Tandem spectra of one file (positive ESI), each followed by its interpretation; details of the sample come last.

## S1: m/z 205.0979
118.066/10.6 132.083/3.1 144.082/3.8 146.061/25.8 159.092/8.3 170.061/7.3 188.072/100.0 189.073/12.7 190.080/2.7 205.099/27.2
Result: Neutral formula C11H12N2O2 ([M+H]+); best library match Tryptophan, SMILES c1ccc2c(CC(N)C(=O)O)c[nH]c2c1. Ambiguous: O=C(O)CNCc1c[nH]c2ccccc12 fits too. (Organoheterocyclic compounds > Indoles and derivatives). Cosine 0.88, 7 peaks. Retention time: 1.7 min.
Assigned peaks: 118.066 = C8H8N+ (C3H5NO2 lost) | 144.082 = C10H10N+ (CH3NO2 lost) | 146.061 = C9H8NO+ (C2H5NO lost) | 159.092 = C10H11N2+ (CH2O2 lost) | 170.061 = C11H8NO+ (H2O + NH3 lost) | 188.072 = C11H10NO2+ (NH3 lost) | 205.099 = precursor

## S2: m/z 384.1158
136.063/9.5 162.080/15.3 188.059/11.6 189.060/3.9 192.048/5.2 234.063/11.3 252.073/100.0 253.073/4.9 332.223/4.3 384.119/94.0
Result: [M+H]+ of C14H17N5O8. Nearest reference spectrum S-N6-succinyladenosine, O=C(O)CC(Nc1ncnc2c1ncn2C1OC(CO)C(O)C1O)C(=O)O; the fit is partial, so an isomer is as likely. Compound class: Purine nucleosides. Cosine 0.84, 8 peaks. Retention time: 1.9 min.
Assigned peaks: 136.063 = C5H6N5+ | 384.119 = precursor

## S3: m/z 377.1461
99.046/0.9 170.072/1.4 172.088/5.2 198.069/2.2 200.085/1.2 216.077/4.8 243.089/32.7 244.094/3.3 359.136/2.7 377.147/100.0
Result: Riboflavin, C17H20N4O6, [M+H]+, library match (level 2). SMILES Cc1cc2nc3c(=O)[nH]c(=O)nc-3n(CC(O)C(O)C(O)CO)c2cc1C. (Organoheterocyclic compounds / Pteridines and derivatives). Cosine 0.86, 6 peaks. Retention time: 3.6 min.
Assigned peaks: 172.088 = C10H10N3+ | 359.136 = C17H19N4O5+ (H2O lost) | 377.147 = precursor

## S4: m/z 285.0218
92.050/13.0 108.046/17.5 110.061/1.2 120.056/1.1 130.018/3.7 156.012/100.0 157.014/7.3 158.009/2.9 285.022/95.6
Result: Neutral formula C10H9ClN4O2S ([M+H]+); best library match Sulfachloropyridazine, SMILES Nc1ccc(S(=O)(=O)Nc2ccc(Cl)nn2)cc1. Could also be Sulfaclozine (Nc1ccc(S(=O)(=O)Nc2cncc(Cl)n2)cc1). Compound class: Benzenoids > Benzene and substituted derivatives. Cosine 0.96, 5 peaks. Retention time: 3.9 min.
Assigned peaks: 92.050 = C6H6N+ | 108.046 = C6H6NO+ | 110.061 = C6H8NO+ | 130.018 = C4H5ClN3+ | 156.012 = C6H6NO2S+ | 285.022 = precursor

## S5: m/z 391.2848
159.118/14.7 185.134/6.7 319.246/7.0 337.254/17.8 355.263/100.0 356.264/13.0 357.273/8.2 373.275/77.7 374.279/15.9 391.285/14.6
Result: The ion is C24H39O4+. Class: Steroids and steroid derivatives. Estimated probability 1.00. Retention time: 6.0 min.
Assigned peaks: 159.118 = C12H15+ | 185.134 = C14H17+ | 319.246 = C24H31+ (H8O4 lost) | 337.254 = C24H33O+ (3 H2O lost) | 355.263 = C24H35O2+ (2 H2O lost) | 373.275 = C24H37O3+ (H2O lost) | 391.285 = precursor

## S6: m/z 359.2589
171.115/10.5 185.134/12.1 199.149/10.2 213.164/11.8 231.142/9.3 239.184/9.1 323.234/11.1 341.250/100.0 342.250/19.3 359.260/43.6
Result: The ion is C23H35O3+. Class: Steroids and steroid derivatives. Estimated probability 0.98. Retention time: 6.1 min.
Assigned peaks: 185.134 = C14H17+ | 199.149 = C15H19+ | 213.164 = C16H21+ | 341.250 = C23H33O2+ (H2O lost) | 359.260 = precursor

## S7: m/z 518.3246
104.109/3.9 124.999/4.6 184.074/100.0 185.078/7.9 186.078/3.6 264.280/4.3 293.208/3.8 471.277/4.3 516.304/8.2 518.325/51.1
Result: [M+H]+ of LPC 18:3, C26H48NO7P (rule-based lipid annotation). The chain is known only by its carbons and double bonds. Retention time: 7.5 min.
Assigned peaks: 184.074 = C5H15NO4P+ | 518.325 = precursor

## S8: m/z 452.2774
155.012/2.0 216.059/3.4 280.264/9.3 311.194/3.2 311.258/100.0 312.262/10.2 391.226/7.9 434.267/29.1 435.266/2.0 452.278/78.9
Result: Level 3: LPE 16:1 | C21H42NO7P | [M+H]+. Retention time: 7.6 min.
Assigned peaks: 280.264 = C18H34NO+ | 311.258 = C19H35O3+ | 391.226 = C19H36O6P+ (C2H7NO lost) | 434.267 = C21H41NO6P+ (H2O lost) | 452.278 = precursor

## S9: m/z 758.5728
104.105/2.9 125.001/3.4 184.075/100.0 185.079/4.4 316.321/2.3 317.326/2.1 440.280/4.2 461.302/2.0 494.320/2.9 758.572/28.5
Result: [M+H]+ of PC 34:2, C42H80NO8P (rule-based lipid annotation). Retention time: 7.8 min.
Assigned peaks: 184.075 = C5H15NO4P+ | 440.280 = C20H43NO7P+ | 758.572 = precursor

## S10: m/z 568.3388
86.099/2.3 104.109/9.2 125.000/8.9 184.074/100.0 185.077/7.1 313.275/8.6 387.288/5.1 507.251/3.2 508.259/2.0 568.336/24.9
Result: lysophosphatidylcholine; LPC 22:6; C30H50NO7P; [M+H]+. Retention time: 8.1 min.
Assigned peaks: 125.000 = C2H6O4P+ | 184.074 = C5H15NO4P+ | 313.275 = C19H37O3+

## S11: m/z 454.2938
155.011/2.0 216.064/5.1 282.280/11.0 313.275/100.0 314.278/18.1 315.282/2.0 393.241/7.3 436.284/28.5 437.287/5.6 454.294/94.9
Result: Level 3: LPE 16:0 | C21H44NO7P | [M+H]+. Branching and the place of the chain on the backbone are not determined. Retention time: 8.2 min.
Assigned peaks: 216.064 = C5H15NO6P+ | 282.280 = C18H36NO+ | 313.275 = C19H37O3+ | 393.241 = C19H38O6P+ (C2H7NO lost) | 436.284 = C21H43NO6P+ (H2O lost) | 454.294 = precursor

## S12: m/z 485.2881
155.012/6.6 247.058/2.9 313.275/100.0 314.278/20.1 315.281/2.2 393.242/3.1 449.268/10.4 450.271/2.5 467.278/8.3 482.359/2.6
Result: [M+H]+ of LPG 16:0, C22H45O9P; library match, given at the level the spectrum supports. Branching and the place of the chain on the backbone are not determined. Compound class: lysophosphatidylglycerol. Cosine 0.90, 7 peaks. Retention time: 8.5 min.
Assigned peaks: 155.012 = C3H8O5P+ | 247.058 = C6H16O8P+ | 313.275 = C19H37O3+ | 393.242 = C19H38O6P+ (C3H8O3 lost) | 449.268 = C22H42O7P+ (2 H2O lost)

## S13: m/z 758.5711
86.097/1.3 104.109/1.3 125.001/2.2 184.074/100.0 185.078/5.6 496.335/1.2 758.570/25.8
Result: PC 34:2, C42H80NO8P, [M+H]+; phosphatidylcholine by its class-specific fragments. Retention time: 8.7 min.
Assigned peaks: 184.074 = C5H15NO4P+ | 758.570 = precursor

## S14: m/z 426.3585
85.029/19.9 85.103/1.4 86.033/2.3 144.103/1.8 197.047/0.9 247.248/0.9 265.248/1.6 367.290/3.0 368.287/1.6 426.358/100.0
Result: Fragments are those of a acylcarnitine. Mass fits CAR 18:1, C25H47NO4, as [M+H]+. Retention time: 8.9 min.
Assigned peaks: 85.029 = C4H5O2+ | 144.103 = C7H14NO2+ | 426.358 = precursor

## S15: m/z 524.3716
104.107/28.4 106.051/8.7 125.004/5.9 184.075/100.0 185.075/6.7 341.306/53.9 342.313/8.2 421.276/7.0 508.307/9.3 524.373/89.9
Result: LPC 18:0, C26H54NO7P, [M+H]+; lysophosphatidylcholine by its class-specific fragments. Retention time: 9.2 min.
Assigned peaks: 104.107 = C5H14NO+ | 106.051 = C3H8NO3+ | 184.075 = C5H15NO4P+ | 341.306 = C21H41O3+ | 421.276 = C21H42O6P+ | 524.373 = precursor

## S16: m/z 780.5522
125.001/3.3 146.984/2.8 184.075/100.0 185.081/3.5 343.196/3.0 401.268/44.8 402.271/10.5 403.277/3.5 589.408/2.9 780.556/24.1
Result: Likely formula C44H78NO8P ([M+H]+, ion C44H79NO8P+). Class: Glycerophospholipids. Estimated probability 0.92. Retention time: 9.6 min.
Assigned peaks: 184.075 = C5H15NO4P+ | 780.556 = precursor

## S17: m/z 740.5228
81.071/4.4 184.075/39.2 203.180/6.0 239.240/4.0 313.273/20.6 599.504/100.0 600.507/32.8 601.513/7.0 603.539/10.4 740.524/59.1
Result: The ion is C41H75NO8P+. Class: Glycerophospholipids. Estimated probability 1.00. Retention time: 10.4 min.
Assigned peaks: 81.071 = C6H9+ | 184.075 = C5H15NO4P+ | 203.180 = C15H23+ | 239.240 = C16H31O+ | 313.273 = C19H37O3+ | 599.504 = C39H67O4+ | 603.539 = C39H71O4+ | 740.524 = precursor

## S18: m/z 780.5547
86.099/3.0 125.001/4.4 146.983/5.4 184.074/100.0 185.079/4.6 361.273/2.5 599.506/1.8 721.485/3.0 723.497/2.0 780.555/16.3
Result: Likely formula C44H78NO8P ([M+H]+, ion C44H79NO8P+). Class: Glycerophospholipids. Estimated probability 0.97. Retention time: 10.4 min.
Assigned peaks: 125.001 = C2H6O4P+ | 184.074 = C5H15NO4P+ | 780.555 = precursor

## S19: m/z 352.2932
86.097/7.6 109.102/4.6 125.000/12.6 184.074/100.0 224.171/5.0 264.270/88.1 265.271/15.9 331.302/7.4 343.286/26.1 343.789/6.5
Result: Unknown. Retention time: 10.5 min.

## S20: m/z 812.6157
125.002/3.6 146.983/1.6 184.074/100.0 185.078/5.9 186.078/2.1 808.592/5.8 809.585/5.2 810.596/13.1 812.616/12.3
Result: phosphatidylcholine; PC 38:3; C46H86NO8P; [M+H]+. Retention time: 11.1 min.
Assigned peaks: 184.074 = C5H15NO4P+ | 812.616 = precursor

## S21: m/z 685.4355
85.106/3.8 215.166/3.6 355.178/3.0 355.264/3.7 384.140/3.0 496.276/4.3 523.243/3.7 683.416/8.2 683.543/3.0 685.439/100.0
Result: Unknown. Retention time: 11.2 min.

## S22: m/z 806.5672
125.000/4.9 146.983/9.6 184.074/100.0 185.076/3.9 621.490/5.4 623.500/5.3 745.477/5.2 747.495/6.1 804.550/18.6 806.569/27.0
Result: Likely formula C46H80NO8P ([M+H]+, ion C46H81NO8P+). Class: Glycerophospholipids. Estimated probability 0.94. Retention time: 11.3 min.
Assigned peaks: 125.000 = C2H6O4P+ | 184.074 = C5H15NO4P+ | 747.495 = C43H72O8P+ (C3H9N lost) | 806.569 = precursor

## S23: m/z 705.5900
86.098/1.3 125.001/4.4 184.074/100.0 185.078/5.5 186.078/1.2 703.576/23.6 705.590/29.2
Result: Level 3: SM 34:0;O2 | C39H81N2O6P | [M+H]+. Sum composition; the individual chains are not resolved. Retention time: 11.3 min.
Assigned peaks: 125.001 = C2H6O4P+ | 184.074 = C5H15NO4P+ | 705.590 = precursor

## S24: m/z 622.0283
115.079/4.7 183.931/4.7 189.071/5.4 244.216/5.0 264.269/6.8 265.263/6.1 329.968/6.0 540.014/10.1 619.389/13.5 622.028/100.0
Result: No confident match or formula. Retention time: 11.4 min.

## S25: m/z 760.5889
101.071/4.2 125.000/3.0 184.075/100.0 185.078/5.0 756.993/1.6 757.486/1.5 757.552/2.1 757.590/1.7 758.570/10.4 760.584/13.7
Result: [M+H]+ of PC 34:1, C42H82NO8P (rule-based lipid annotation). Retention time: 12.3 min.
Assigned peaks: 184.075 = C5H15NO4P+ | 760.584 = precursor

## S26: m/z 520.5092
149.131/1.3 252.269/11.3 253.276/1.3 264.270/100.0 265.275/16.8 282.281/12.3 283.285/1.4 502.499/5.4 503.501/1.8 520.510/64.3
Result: Head-group and chain ions give ceramide: Cer 18:1;O2/16:0, C34H67NO3, [M+H-H2O]+. Retention time: 12.6 min.
Assigned peaks: 252.269 = C17H34N+ | 264.270 = C18H34N+ | 282.281 = C18H36NO+ | 502.499 = C34H64NO+ (H2O lost) | 520.510 = precursor

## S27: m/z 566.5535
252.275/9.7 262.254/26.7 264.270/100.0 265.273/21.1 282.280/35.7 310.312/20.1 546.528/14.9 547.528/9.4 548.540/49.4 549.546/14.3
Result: [M+H]+ of Cer 18:1;O2/18:0, C36H71NO3 (rule-based lipid annotation). Double-bond positions are not determined. Retention time: 13.0 min.
Assigned peaks: 262.254 = C18H32N+ | 264.270 = C18H34N+ | 282.280 = C18H36NO+ | 310.312 = C20H40NO+ | 548.540 = C36H70NO2+ (H2O lost)

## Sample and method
Organism: Mus musculus
Mass spectrometer: maXis
Preparation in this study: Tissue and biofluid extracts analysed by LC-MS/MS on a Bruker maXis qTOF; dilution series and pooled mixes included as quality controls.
Run details: material: colon; treatment: saline, Streptococcus
Project: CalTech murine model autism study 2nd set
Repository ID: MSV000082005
